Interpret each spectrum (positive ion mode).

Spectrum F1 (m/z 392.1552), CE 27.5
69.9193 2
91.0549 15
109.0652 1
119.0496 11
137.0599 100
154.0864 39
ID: Level 4: C16H26NO10+.
Assigned peaks: m/z 91.0549 C7H7+; m/z 119.0496 C8H7O+; m/z 137.0599 C8H9O2+; m/z 154.0864 C8H12NO2+

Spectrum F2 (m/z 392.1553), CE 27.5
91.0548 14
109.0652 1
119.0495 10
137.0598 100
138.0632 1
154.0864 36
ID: Level 4: C16H26NO10+.
Assigned peaks: m/z 91.0548 C7H7+; m/z 119.0495 C8H7O+; m/z 137.0598 C8H9O2+; m/z 154.0864 C8H12NO2+

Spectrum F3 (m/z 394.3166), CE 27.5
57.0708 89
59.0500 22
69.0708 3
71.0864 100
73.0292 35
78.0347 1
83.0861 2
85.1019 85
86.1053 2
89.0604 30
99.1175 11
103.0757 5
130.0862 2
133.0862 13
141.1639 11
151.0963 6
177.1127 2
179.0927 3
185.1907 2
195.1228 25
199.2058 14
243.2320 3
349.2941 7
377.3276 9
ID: Ion C20H44NO6+, likely [M+NH4]+ of C20H40O6; structure open.
Assigned peaks: m/z 57.0708 C4H9+; m/z 59.0500 C3H7O+; m/z 71.0864 C5H11+; m/z 73.0292 C3H5O2+; m/z 85.1019 C6H13+; m/z 89.0604 C4H9O2+; m/z 99.1175 C7H15+; m/z 103.0757 C5H11O2+; m/z 133.0862 C6H13O3+; m/z 141.1639 C10H21+; m/z 151.0963 C6H15O4+; m/z 195.1228 C8H19O5+; m/z 199.2058 C13H27O+; m/z 349.2941 C19H41O5+ (loss of CH3NO)

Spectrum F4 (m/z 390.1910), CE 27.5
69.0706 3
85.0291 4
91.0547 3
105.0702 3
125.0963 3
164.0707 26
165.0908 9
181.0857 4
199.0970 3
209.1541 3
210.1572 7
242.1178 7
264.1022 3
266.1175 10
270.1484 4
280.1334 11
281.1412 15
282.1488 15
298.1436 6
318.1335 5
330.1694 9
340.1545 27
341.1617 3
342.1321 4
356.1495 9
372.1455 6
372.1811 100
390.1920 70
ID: Ion C21H28NO6+, likely [M+H]+ of C21H27NO6; structure open.
Assigned peaks: m/z 85.0291 C4H5O2+; m/z 164.0707 C9H10NO2+; m/z 165.0908 C10H13O2+; m/z 181.0857 C10H13O3+; m/z 242.1178 C15H16NO2+; m/z 270.1484 C17H20NO2+; m/z 280.1334 C18H18NO2+; m/z 281.1412 C18H19NO2+•; m/z 282.1488 C18H20NO2+; m/z 298.1436 C18H20NO3+ (loss of C3H8O3); m/z 318.1335 C17H20NO5+ (loss of C4H8O); m/z 330.1694 C19H24NO4+ (loss of C2H4O2); m/z 340.1545 C20H22NO4+ (loss of CH6O2); m/z 356.1495 C20H22NO5+ (loss of CH6O); m/z 372.1811 C21H26NO5+ (loss of H2O); m/z 390.1920 precursor

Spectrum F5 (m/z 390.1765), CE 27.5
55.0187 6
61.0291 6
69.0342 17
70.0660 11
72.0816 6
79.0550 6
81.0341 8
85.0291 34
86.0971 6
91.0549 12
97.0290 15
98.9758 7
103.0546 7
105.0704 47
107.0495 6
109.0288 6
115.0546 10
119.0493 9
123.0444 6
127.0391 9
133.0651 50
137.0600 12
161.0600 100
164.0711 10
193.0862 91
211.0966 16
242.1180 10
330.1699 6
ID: Composition C17H28NO9+; not identified further.
Assigned peaks: m/z 55.0187 C3H3O+; m/z 61.0291 C2H5O2+; m/z 69.0342 C4H5O+; m/z 79.0550 C6H7+; m/z 81.0341 C5H5O+; m/z 85.0291 C4H5O2+; m/z 91.0549 C7H7+; m/z 97.0290 C5H5O2+; m/z 103.0546 C8H7+; m/z 105.0704 C8H9+; m/z 107.0495 C7H7O+; m/z 109.0288 C6H5O2+; m/z 115.0546 C9H7+; m/z 119.0493 C8H7O+; m/z 123.0444 C7H7O2+; m/z 127.0391 C6H7O3+; m/z 133.0651 C9H9O+; m/z 137.0600 C8H9O2+; m/z 161.0600 C10H9O2+; m/z 164.0711 C9H10NO2+; m/z 193.0862 C11H13O3+; m/z 211.0966 C11H15O4+; m/z 242.1180 C15H16NO2+

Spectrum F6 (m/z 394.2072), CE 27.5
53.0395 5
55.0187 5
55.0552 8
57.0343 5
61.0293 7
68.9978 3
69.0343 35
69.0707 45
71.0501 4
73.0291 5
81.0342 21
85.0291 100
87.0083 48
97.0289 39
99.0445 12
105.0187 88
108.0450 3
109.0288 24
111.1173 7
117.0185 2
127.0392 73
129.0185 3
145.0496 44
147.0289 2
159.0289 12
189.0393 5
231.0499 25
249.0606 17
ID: Ion C17H32NO9+, likely [M+NH4]+ of C17H28O9; structure open.
Candidates for C17H28O9 [M+NH4]+, with the chance of each: 0.14 C=CCCCCCCOC1OC(COC(=O)CC(=O)O)C(O)C(O)C1O (in silico); 0.86 none of these
Assigned peaks: m/z 53.0395 C4H5+; m/z 55.0187 C3H3O+; m/z 55.0552 C4H7+; m/z 57.0343 C3H5O+; m/z 61.0293 C2H5O2+; m/z 69.0343 C4H5O+; m/z 69.0707 C5H9+; m/z 71.0501 C4H7O+; m/z 73.0291 C3H5O2+; m/z 81.0342 C5H5O+; m/z 85.0291 C4H5O2+; m/z 87.0083 C3H3O3+; m/z 97.0289 C5H5O2+; m/z 99.0445 C5H7O2+; m/z 105.0187 C3H5O4+; m/z 109.0288 C6H5O2+; m/z 111.1173 C8H15+; m/z 127.0392 C6H7O3+; m/z 145.0496 C6H9O4+; m/z 159.0289 C6H7O5+; m/z 189.0393 C7H9O6+; m/z 249.0606 C9H13O8+

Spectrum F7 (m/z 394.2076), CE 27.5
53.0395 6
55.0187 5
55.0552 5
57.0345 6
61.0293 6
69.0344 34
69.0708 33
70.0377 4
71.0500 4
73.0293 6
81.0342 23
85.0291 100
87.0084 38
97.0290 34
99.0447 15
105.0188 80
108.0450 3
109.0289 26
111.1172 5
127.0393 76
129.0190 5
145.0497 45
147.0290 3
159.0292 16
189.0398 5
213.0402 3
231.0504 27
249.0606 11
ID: Ion C17H32NO9+, likely [M+NH4]+ of C17H28O9; structure open.
Assigned peaks: m/z 53.0395 C4H5+; m/z 55.0187 C3H3O+; m/z 55.0552 C4H7+; m/z 57.0345 C3H5O+; m/z 61.0293 C2H5O2+; m/z 69.0344 C4H5O+; m/z 69.0708 C5H9+; m/z 71.0500 C4H7O+; m/z 73.0293 C3H5O2+; m/z 81.0342 C5H5O+; m/z 85.0291 C4H5O2+; m/z 87.0084 C3H3O3+; m/z 97.0290 C5H5O2+; m/z 99.0447 C5H7O2+; m/z 105.0188 C3H5O4+; m/z 109.0289 C6H5O2+; m/z 111.1172 C8H15+; m/z 127.0393 C6H7O3+; m/z 129.0190 C5H5O4+; m/z 145.0497 C6H9O4+; m/z 159.0292 C6H7O5+; m/z 189.0398 C7H9O6+; m/z 249.0606 C9H13O8+

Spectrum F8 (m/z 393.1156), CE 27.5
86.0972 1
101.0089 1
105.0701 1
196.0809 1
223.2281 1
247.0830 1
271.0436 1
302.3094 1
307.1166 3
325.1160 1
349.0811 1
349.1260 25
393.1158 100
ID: Ion C17H22NaO9+, likely [M+Na]+ of C17H22O9; structure open.
Candidates for C17H22O9 [M+Na]+, with the chance of each: 0.21 O=C(O)CC(=O)OCC1OC(OCCc2ccccc2)C(O)C(O)C1O (in silico); 0.79 none of these
Assigned peaks: m/z 105.0701 C8H9+; m/z 307.1166 C14H20NaO6+ (loss of C3H2O3); m/z 349.1260 C16H22NaO7+ (loss of CO2); m/z 393.1158 precursor

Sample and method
Organism listed for the study: Erythrina variegata
Instrument: Q Exactive
Study: Reference metabolome of Erythrina variegata, several tissues, redundant spectra removed
